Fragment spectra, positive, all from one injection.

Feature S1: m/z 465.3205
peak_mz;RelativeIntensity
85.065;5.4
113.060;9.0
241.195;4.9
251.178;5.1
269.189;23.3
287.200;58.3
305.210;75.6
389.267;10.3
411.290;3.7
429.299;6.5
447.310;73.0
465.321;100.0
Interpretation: Composition C27H45O6+; not identified further. (p = 1.00). It comes off at 10.1 min.
Assigned peaks: 85.065 C5H9O+ | 113.060 C6H9O2+ | 241.195 C18H25+ | 287.200 C19H27O2+ | 305.210 C19H29O3+ | 389.267 C24H37O4+ | 411.290 C27H39O3+ | 429.299 C27H41O4+ | 447.310 C27H43O5+ | 465.321 C27H45O6+ (precursor)

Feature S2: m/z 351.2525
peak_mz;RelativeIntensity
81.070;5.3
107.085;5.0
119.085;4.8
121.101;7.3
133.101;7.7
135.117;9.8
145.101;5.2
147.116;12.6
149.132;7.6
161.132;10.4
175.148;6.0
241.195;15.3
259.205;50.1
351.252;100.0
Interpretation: Composition C21H35O4+; not identified further. (p = 1.00). It comes off at 11.8 min.
Assigned peaks: 81.070 C6H9+ | 107.085 C8H11+ | 119.085 C9H11+ | 121.101 C9H13+ | 133.101 C10H13+ | 135.117 C10H15+ | 145.101 C11H13+ | 147.116 C11H15+ | 149.132 C11H17+ | 161.132 C12H17+ | 175.148 C13H19+ | 241.195 C18H25+ | 259.205 C18H27O+ | 351.252 C21H35O4+ (precursor)

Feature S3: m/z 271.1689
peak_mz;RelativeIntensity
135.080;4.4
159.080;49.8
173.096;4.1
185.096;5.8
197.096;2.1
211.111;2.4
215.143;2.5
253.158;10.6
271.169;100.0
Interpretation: Composition C18H23O2+; not identified further. (p = 1.00). It comes off at 12.2 min.
Assigned peaks: 135.080 C9H11O+ | 159.080 C11H11O+ | 173.096 C12H13O+ | 185.096 C13H13O+ | 197.096 C14H13O+ | 211.111 C15H15O+ | 215.143 C15H19O+ | 253.158 C18H21O+ | 271.169 C18H23O2+ (precursor)

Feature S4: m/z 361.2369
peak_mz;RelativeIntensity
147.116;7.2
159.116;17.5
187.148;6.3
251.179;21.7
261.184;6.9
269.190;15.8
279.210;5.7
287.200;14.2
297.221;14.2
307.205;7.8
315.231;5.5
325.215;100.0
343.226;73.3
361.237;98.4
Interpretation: Composition C22H33O4+; not identified further. (p = 1.00). It comes off at 9.5 min.
Assigned peaks: 147.116 C11H15+ | 159.116 C12H15+ | 187.148 C14H19+ | 251.179 C19H23+ | 261.184 C17H25O2+ | 269.190 C19H25O+ | 279.210 C21H27+ | 287.200 C19H27O2+ | 297.221 C21H29O+ | 307.205 C22H27O+ | 315.231 C21H31O2+ | 325.215 C22H29O2+ | 343.226 C22H31O3+ | 361.237 C22H33O4+ (precursor)

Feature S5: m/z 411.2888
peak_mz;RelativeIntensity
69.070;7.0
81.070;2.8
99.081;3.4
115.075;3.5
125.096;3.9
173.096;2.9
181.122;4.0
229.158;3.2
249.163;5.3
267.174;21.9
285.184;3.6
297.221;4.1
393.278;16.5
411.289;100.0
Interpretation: Composition C27H39O3+; not identified further. (p = 1.00). It comes off at 11.6 min.
Assigned peaks: 69.070 C5H9+ | 81.070 C6H9+ | 99.081 C6H11O+ | 115.075 C6H11O2+ | 125.096 C8H13O+ | 173.096 C12H13O+ | 181.122 C11H17O2+ | 229.158 C16H21O+ | 249.163 C19H21+ | 267.174 C19H23O+ | 285.184 C19H25O2+ | 297.221 C21H29O+ | 393.278 C27H37O2+ | 411.289 C27H39O3+ (precursor)

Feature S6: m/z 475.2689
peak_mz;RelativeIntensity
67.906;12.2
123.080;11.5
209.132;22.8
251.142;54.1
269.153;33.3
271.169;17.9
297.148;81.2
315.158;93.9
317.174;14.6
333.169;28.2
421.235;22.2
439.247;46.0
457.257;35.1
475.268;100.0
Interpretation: Composition C27H39O7+; not identified further. (p = 0.97). It comes off at 12.6 min.
Assigned peaks: 123.080 C8H11O+ | 209.132 C16H17+ | 251.142 C18H19O+ | 269.153 C18H21O2+ | 271.169 C18H23O2+ | 297.148 C19H21O3+ | 315.158 C19H23O4+ | 317.174 C19H25O4+ | 333.169 C19H25O5+ | 439.247 C27H35O5+ | 457.257 C27H37O6+ | 475.268 C27H39O7+ (precursor)

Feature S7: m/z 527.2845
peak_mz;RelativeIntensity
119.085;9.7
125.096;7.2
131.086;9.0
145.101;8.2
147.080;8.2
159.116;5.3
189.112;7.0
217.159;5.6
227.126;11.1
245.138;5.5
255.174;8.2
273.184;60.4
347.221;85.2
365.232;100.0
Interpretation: Composition C27H43O10+; not identified further. (p = 0.93). It comes off at 9.8 min.
Assigned peaks: 119.085 C9H11+ | 125.096 C8H13O+ | 131.086 C10H11+ | 145.101 C11H13+ | 147.080 C10H11O+ | 159.116 C12H15+ | 189.112 C9H17O4+ | 217.159 C15H21O+ | 245.138 C12H21O5+ | 255.174 C18H23O+ | 273.184 C18H25O2+ | 347.221 C21H31O4+ | 365.232 C21H33O5+

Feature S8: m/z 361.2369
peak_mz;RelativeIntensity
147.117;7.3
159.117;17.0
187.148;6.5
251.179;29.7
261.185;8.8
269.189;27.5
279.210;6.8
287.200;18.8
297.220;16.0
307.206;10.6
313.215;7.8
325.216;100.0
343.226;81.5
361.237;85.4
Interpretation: Composition C22H33O4+; not identified further. (p = 1.00). It comes off at 9.9 min.
Structure candidates for C22H32O4 [M+H]+, most likely first: CC(C(=O)O)C1CCC2C3CCC4CC5CCC4(C)C3(O5)C(=O)CC12C, p=12% | CC1C(=O)OC2CC3C4CC(=O)C5CC(O)CCC5(C)C4CCC3(C)C21 (in silico), p=6% | CC1C(=O)OC2C(O)C3C4CCC5CC6OC6CC5(C)C4CCC3(C)C12, p=4% | something else, p=78%
Assigned peaks: 147.117 C11H15+ | 159.117 C12H15+ | 187.148 C14H19+ | 251.179 C19H23+ | 261.185 C17H25O2+ | 269.189 C19H25O+ | 279.210 C21H27+ | 287.200 C19H27O2+ | 297.220 C21H29O+ | 307.206 C22H27O+ | 313.215 C21H29O2+ | 325.216 C22H29O2+ | 343.226 C22H31O3+ | 361.237 C22H33O4+ (precursor)

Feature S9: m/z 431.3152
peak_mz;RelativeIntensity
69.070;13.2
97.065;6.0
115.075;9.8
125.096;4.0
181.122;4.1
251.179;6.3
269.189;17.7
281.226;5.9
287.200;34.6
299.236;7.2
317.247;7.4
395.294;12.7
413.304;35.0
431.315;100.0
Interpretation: Composition C27H43O4+; not identified further. (p = 1.00). It comes off at 11.8 min.
Assigned peaks: 69.070 C5H9+ | 97.065 C6H9O+ | 115.075 C6H11O2+ | 125.096 C8H13O+ | 181.122 C11H17O2+ | 269.189 C19H25O+ | 281.226 C21H29+ | 287.200 C19H27O2+ | 299.236 C21H31O+ | 317.247 C21H33O2+ | 395.294 C27H39O2+ | 413.304 C27H41O3+ | 431.315 C27H43O4+ (precursor)

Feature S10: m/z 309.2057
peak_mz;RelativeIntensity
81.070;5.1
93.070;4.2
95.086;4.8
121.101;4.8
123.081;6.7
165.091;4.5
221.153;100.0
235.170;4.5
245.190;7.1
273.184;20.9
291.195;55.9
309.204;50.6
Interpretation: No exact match. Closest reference: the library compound, CC(C(=O)O)=C1CCC2(C)CCC(O)C(C)C2C1=O ([M+H]+ 267.1591), shifted by +42.0470 (+C3H6). (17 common, 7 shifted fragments) That gives C18H28O4 ([M+H]+). The formula is firmer than the structure. It comes off at 11.4 min.
Assigned peaks: 81.070 C6H9+ | 93.070 C7H9+ | 95.086 C7H11+ | 121.101 C9H13+ | 123.081 C8H11O+ | 221.153 C14H21O2+ | 245.190 C17H25O+ | 273.184 C18H25O2+ | 291.195 C18H27O3+ | 309.204 C18H29O4+ (precursor)

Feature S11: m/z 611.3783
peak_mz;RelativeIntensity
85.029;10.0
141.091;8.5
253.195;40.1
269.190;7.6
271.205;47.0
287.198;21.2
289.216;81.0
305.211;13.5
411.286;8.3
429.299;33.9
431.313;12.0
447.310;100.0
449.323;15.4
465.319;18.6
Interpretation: Composition C33H55O10+; not identified further. (p = 0.99). It comes off at 11.3 min.
Structure candidates for C33H54O10 [M+H]+, most likely first: CC1OC(OC2CC(O)C(O)C3CCC4C5CC6OC7(CCC(CO)CO7)C(C)C6C5(C)CCC4C23C)C(O)C(O)C1O (in silico), p=4% | CC1COC2(OC3CC4C5CC(OC6OC(C)C(O)C(O)C6O)C6CC(O)CCC6(C)C5CCC4(C)C3C2C)C(O)C1O (in silico), p=4% | CC1OC(OC2CC3C(CCC4(C)C3CC3OC5(OCC(CO)CC5O)C(C)C34)C3(C)CCC(O)CC23)C(O)C(O)C1O (in silico), p=4% | something else, p=88%
Assigned peaks: 85.029 C4H5O2+ | 141.091 C8H13O2+ | 253.195 C19H25+ | 269.190 C19H25O+ | 271.205 C19H27O+ | 289.216 C19H29O2+ | 305.211 C19H29O3+ | 429.299 C27H41O4+ | 447.310 C27H43O5+ | 465.319 C27H45O6+

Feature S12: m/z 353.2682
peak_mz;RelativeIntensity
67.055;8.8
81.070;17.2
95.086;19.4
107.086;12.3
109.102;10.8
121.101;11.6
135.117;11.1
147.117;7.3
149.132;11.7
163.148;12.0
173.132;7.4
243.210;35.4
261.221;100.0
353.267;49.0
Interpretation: C21H37O4+; most likely C21H36O4 as [M+H]+. No structure assigned. Likely class: Fatty Acyls. (p = 0.98). It comes off at 12.8 min.
Assigned peaks: 67.055 C5H7+ | 81.070 C6H9+ | 95.086 C7H11+ | 107.086 C8H11+ | 109.102 C8H13+ | 121.101 C9H13+ | 135.117 C10H15+ | 147.117 C11H15+ | 149.132 C11H17+ | 163.148 C12H19+ | 173.132 C13H17+ | 243.210 C18H27+ | 261.221 C18H29O+ | 353.267 C21H37O4+ (precursor)

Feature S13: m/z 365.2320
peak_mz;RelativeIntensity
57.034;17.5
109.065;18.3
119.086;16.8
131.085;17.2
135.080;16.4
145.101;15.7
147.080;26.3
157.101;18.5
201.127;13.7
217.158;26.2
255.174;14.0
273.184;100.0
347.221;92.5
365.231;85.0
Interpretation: Composition C21H33O5+; not identified further. (p = 1.00). It comes off at 10.8 min.
Assigned peaks: 57.034 C3H5O+ | 109.065 C7H9O+ | 119.086 C9H11+ | 131.085 C10H11+ | 135.080 C9H11O+ | 145.101 C11H13+ | 147.080 C10H11O+ | 157.101 C12H13+ | 201.127 C14H17O+ | 217.158 C15H21O+ | 255.174 C18H23O+ | 273.184 C18H25O2+ | 347.221 C21H31O4+ | 365.231 C21H33O5+ (precursor)

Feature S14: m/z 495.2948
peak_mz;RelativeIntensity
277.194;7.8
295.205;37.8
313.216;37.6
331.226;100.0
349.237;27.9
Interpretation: Composition C27H43O8+; not identified further. Likely class: Steroids and steroid derivatives. (p = 0.95). It comes off at 9.8 min.
Assigned peaks: 313.216 C21H29O2+ | 331.226 C21H31O3+ | 349.237 C21H33O4+

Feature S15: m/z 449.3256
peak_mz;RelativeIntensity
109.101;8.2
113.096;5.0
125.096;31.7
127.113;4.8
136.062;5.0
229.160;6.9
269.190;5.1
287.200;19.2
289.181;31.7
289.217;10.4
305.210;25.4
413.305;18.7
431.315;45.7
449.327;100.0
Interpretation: Composition C27H45O5+; not identified further. (p = 0.98). It comes off at 10.0 min.
Assigned peaks: 109.101 C8H13+ | 113.096 C7H13O+ | 125.096 C8H13O+ | 127.113 C8H15O+ | 287.200 C19H27O2+ | 289.181 C18H25O3+ | 289.217 C19H29O2+ | 305.210 C19H29O3+ | 413.305 C27H41O3+ | 431.315 C27H43O4+ | 449.327 C27H45O5+ (precursor)

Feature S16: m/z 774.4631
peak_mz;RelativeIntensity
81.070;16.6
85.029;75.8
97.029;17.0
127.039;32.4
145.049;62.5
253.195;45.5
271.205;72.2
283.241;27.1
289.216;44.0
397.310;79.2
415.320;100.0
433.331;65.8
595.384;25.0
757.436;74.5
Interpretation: C39H68NO14+; most likely C39H64O14 as [M+NH4]+. No structure assigned. Likely class: Steroids and steroid derivatives. (p = 0.97). It comes off at 12.1 min.
Assigned peaks: 81.070 C6H9+ | 85.029 C4H5O2+ | 97.029 C5H5O2+ | 127.039 C6H7O3+ | 145.049 C6H9O4+ | 253.195 C19H25+ | 271.205 C19H27O+ | 283.241 C21H31+ | 289.216 C19H29O2+ | 397.310 C27H41O2+ | 415.320 C27H43O3+ | 433.331 C27H45O4+ | 595.384 C33H55O9+ | 757.436 C39H65O14+

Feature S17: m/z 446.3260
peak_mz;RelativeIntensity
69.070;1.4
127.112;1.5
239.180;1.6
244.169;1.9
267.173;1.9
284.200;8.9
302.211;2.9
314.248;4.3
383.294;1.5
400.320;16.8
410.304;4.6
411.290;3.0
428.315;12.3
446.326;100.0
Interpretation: Composition C27H44NO4+; not identified further. (p = 0.99). It comes off at 11.7 min.
Assigned peaks: 69.070 C5H9+ | 127.112 C8H15O+ | 239.180 C18H23+ | 244.169 C16H22NO+ | 284.200 C19H26NO+ | 302.211 C19H28NO2+ | 314.248 C21H32NO+ | 383.294 C26H39O2+ | 400.320 C26H42NO2+ | 410.304 C27H40NO2+ | 411.290 C27H39O3+ | 428.315 C27H42NO3+ | 446.326 C27H44NO4+ (precursor)

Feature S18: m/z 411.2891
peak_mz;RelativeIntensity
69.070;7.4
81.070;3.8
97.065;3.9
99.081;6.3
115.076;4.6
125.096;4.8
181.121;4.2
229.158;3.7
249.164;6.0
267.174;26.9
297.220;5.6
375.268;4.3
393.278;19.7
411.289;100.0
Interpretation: Composition C27H39O3+; not identified further. (p = 1.00). It comes off at 13.0 min.
Assigned peaks: 69.070 C5H9+ | 81.070 C6H9+ | 97.065 C6H9O+ | 99.081 C6H11O+ | 115.076 C6H11O2+ | 125.096 C8H13O+ | 181.121 C11H17O2+ | 229.158 C16H21O+ | 249.164 C19H21+ | 267.174 C19H23O+ | 297.220 C21H29O+ | 375.268 C27H35O+ | 393.278 C27H37O2+ | 411.289 C27H39O3+ (precursor)

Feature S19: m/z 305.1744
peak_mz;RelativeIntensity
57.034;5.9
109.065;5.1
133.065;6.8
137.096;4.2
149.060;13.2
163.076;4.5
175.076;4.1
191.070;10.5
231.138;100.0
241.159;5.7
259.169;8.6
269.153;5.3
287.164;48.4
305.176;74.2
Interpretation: Composition C18H25O4+; not identified further. (p = 1.00). It comes off at 11.2 min.
Assigned peaks: 57.034 C3H5O+ | 109.065 C7H9O+ | 133.065 C9H9O+ | 137.096 C9H13O+ | 149.060 C9H9O2+ | 163.076 C10H11O2+ | 191.070 C11H11O3+ | 231.138 C15H19O2+ | 241.159 C17H21O+ | 259.169 C17H23O2+ | 269.153 C18H21O2+ | 287.164 C18H23O3+ | 305.176 C18H25O4+ (precursor)

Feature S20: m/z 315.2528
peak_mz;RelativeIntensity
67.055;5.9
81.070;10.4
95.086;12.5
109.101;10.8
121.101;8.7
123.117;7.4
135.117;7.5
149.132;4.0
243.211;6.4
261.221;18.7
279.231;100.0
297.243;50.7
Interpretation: Composition C18H35O4+; not identified further. (p = 1.00). It comes off at 12.7 min.
Assigned peaks: 67.055 C5H7+ | 81.070 C6H9+ | 95.086 C7H11+ | 109.101 C8H13+ | 121.101 C9H13+ | 123.117 C9H15+ | 135.117 C10H15+ | 149.132 C11H17+ | 243.211 C18H27+ | 261.221 C18H29O+ | 279.231 C18H31O2+ | 297.243 C18H33O3+

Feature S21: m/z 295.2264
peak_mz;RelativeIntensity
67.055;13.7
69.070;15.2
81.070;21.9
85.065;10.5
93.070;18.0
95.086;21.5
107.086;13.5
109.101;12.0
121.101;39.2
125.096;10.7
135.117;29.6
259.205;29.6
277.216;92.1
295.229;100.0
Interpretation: C18H30O3, [M+H]+: FA 18:3;O or an isomer (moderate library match). (fatty acid). It comes off at 9.8 min.
Assigned peaks: 81.070 C6H9+ | 93.070 C7H9+ | 95.086 C7H11+ | 107.086 C8H11+ | 109.101 C8H13+ | 121.101 C9H13+ | 135.117 C10H15+ | 259.205 C18H27O+ | 277.216 C18H29O2+ | 295.229 C18H31O3+ (precursor)

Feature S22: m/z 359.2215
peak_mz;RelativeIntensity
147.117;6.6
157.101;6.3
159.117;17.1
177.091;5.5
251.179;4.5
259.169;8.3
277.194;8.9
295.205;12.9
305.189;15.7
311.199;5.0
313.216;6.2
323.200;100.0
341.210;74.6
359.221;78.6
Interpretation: Composition C22H31O4+; not identified further. (p = 0.99). It comes off at 9.6 min.
Assigned peaks: 147.117 C11H15+ | 157.101 C12H13+ | 159.117 C12H15+ | 177.091 C11H13O2+ | 251.179 C19H23+ | 259.169 C17H23O2+ | 277.194 C21H25+ | 295.205 C21H27O+ | 305.189 C22H25O+ | 311.199 C21H27O2+ | 313.216 C21H29O2+ | 323.200 C22H27O2+ | 341.210 C22H29O3+ | 359.221 C22H31O4+ (precursor)

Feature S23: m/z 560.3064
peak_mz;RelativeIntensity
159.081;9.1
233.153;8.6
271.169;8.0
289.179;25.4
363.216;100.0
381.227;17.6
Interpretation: C27H46NO11+; most likely C27H42O11 as [M+NH4]+. No structure assigned. (p = 0.98). It comes off at 10.3 min.
Assigned peaks: 159.081 C11H11O+ | 233.153 C15H21O2+ | 271.169 C18H23O2+ | 289.179 C18H25O3+ | 363.216 C21H31O5+ | 381.227 C21H33O6+

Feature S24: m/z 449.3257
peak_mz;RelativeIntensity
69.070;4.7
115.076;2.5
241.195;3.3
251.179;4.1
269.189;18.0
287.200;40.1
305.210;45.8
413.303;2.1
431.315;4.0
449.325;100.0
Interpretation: Composition C27H45O5+; not identified further. (p = 0.99). It comes off at 10.6 min.
Assigned peaks: 69.070 C5H9+ | 115.076 C6H11O2+ | 241.195 C18H25+ | 287.200 C19H27O2+ | 305.210 C19H29O3+ | 431.315 C27H43O4+ | 449.325 C27H45O5+ (precursor)

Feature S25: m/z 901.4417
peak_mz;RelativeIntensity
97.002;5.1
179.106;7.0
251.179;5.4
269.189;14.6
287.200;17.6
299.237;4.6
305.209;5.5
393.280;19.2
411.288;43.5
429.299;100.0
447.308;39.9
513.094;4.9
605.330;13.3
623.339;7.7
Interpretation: Composition C44H69O19+; not identified further. Likely class: Steroids and steroid derivatives. (p = 0.94). It comes off at 12.9 min.
Assigned peaks: 179.106 C11H15O2+ | 251.179 C19H23+ | 269.189 C19H25O+ | 287.200 C19H27O2+ | 299.237 C21H31O+ | 393.280 C27H37O2+ | 411.288 C27H39O3+ | 429.299 C27H41O4+ | 605.330 C33H49O10+

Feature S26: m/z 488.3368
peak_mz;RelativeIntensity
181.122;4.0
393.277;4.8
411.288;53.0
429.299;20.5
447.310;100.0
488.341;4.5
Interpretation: Composition C29H46NO5+; not identified further. (p = 0.96). It comes off at 9.7 min.
Assigned peaks: 181.122 C11H17O2+ | 411.288 C27H39O3+ | 429.299 C27H41O4+ | 447.310 C27H43O5+ | 488.341 C29H46NO5+ (precursor)

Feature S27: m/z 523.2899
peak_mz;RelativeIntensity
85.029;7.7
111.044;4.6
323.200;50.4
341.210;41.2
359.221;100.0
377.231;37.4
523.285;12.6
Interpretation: C28H43O9+; most likely C28H42O9 as [M+H]+. No structure assigned. Likely class: Steroids and steroid derivatives. (p = 0.77). It comes off at 9.6 min.
Structure candidates for C28H42O9 [M+H]+, most likely first: Antiaroside I, CC1OC(OC2CCC3C4CCC5(C)C(C6=CC(=O)OC6)CCC5(O)C4CCC3(O)C2)C(O)C(O)C1O, p=6% | CC1OC(OC2CCC3(O)C(CCC4C3CCC3(C)C(C5=CC(=O)OC5)CCC43O)C2)C(O)C(O)C1O (in silico), p=6% | something else, p=88%
Assigned peaks: 85.029 C4H5O2+ | 111.044 C6H7O2+ | 341.210 C22H29O3+ | 359.221 C22H31O4+ | 377.231 C22H33O5+ | 523.285 C28H43O9+ (precursor)

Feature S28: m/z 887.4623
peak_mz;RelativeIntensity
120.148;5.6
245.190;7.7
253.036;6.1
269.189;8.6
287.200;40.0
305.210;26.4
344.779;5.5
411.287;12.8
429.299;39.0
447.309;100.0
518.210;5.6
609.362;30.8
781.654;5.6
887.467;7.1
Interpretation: Composition C44H71O18+; not identified further. Likely class: Steroids and steroid derivatives. (p = 0.99). It comes off at 10.0 min.
Assigned peaks: 245.190 C17H25O+ | 269.189 C19H25O+ | 287.200 C19H27O2+ | 429.299 C27H41O4+ | 447.309 C27H43O5+ | 609.362 C33H53O10+ | 887.467 C44H71O18+ (precursor)

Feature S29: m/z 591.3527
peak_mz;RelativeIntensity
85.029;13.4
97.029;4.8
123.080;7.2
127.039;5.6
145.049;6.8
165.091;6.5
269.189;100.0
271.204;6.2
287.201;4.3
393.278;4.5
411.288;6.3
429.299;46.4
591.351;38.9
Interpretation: Composition C33H51O9+; not identified further. Likely class: Steroids and steroid derivatives. (p = 1.00). It comes off at 9.6 min.
Assigned peaks: 85.029 C4H5O2+ | 97.029 C5H5O2+ | 123.080 C8H11O+ | 127.039 C6H7O3+ | 145.049 C6H9O4+ | 165.091 C10H13O2+ | 269.189 C19H25O+ | 287.201 C19H27O2+ | 393.278 C27H37O2+ | 411.288 C27H39O3+ | 429.299 C27H41O4+ | 591.351 C33H51O9+ (precursor)

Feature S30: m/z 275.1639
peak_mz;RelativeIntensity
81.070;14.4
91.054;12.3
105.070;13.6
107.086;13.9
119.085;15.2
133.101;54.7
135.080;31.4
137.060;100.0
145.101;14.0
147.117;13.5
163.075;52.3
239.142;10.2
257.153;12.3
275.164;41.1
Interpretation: Composition C17H23O3+; not identified further. (p = 1.00). It comes off at 11.1 min.
Assigned peaks: 81.070 C6H9+ | 91.054 C7H7+ | 105.070 C8H9+ | 107.086 C8H11+ | 119.085 C9H11+ | 133.101 C10H13+ | 135.080 C9H11O+ | 137.060 C8H9O2+ | 145.101 C11H13+ | 147.117 C11H15+ | 163.075 C10H11O2+ | 239.142 C17H19O+ | 257.153 C17H21O2+ | 275.164 C17H23O3+ (precursor)

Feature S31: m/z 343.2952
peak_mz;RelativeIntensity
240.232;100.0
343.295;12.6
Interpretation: Composition C19H39N2O3+; not identified further. Likely class: Carboxylic acids and derivatives. (p = 1.00). It comes off at 12.0 min.
Assigned peaks: 240.232 C15H30NO+ | 343.295 C19H39N2O3+ (precursor)

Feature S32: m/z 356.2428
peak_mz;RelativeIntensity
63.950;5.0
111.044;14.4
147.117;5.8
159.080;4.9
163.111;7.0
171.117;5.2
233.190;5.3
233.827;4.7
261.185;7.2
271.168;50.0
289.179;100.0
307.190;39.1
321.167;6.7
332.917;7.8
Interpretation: C19H34NO5+; most likely C19H30O5 as [M+NH4]+. No structure assigned. (p = 0.96). It comes off at 10.6 min.
Assigned peaks: 111.044 C6H7O2+ | 147.117 C11H15+ | 159.080 C11H11O+ | 163.111 C11H15O+ | 171.117 C13H15+ | 233.190 C16H25O+ | 261.185 C17H25O2+ | 271.168 C18H23O2+ | 289.179 C18H25O3+ | 307.190 C18H27O4+

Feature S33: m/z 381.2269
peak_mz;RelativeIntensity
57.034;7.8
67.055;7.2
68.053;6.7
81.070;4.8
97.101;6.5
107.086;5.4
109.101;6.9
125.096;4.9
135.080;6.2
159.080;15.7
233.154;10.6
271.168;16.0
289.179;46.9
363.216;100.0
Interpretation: Composition C21H33O6+; not identified further. (p = 0.92). It comes off at 10.3 min.
Assigned peaks: 57.034 C3H5O+ | 67.055 C5H7+ | 81.070 C6H9+ | 97.101 C7H13+ | 107.086 C8H11+ | 109.101 C8H13+ | 125.096 C8H13O+ | 135.080 C9H11O+ | 159.080 C11H11O+ | 233.154 C15H21O2+ | 271.168 C18H23O2+ | 289.179 C18H25O3+ | 363.216 C21H31O5+

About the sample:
Species: Solanum
Instrument: Q Exactive Plus
Preparation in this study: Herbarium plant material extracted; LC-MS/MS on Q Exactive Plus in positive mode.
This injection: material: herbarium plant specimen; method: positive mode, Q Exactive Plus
Dataset: RFA Herbarium Solanum samples 2018
Accession: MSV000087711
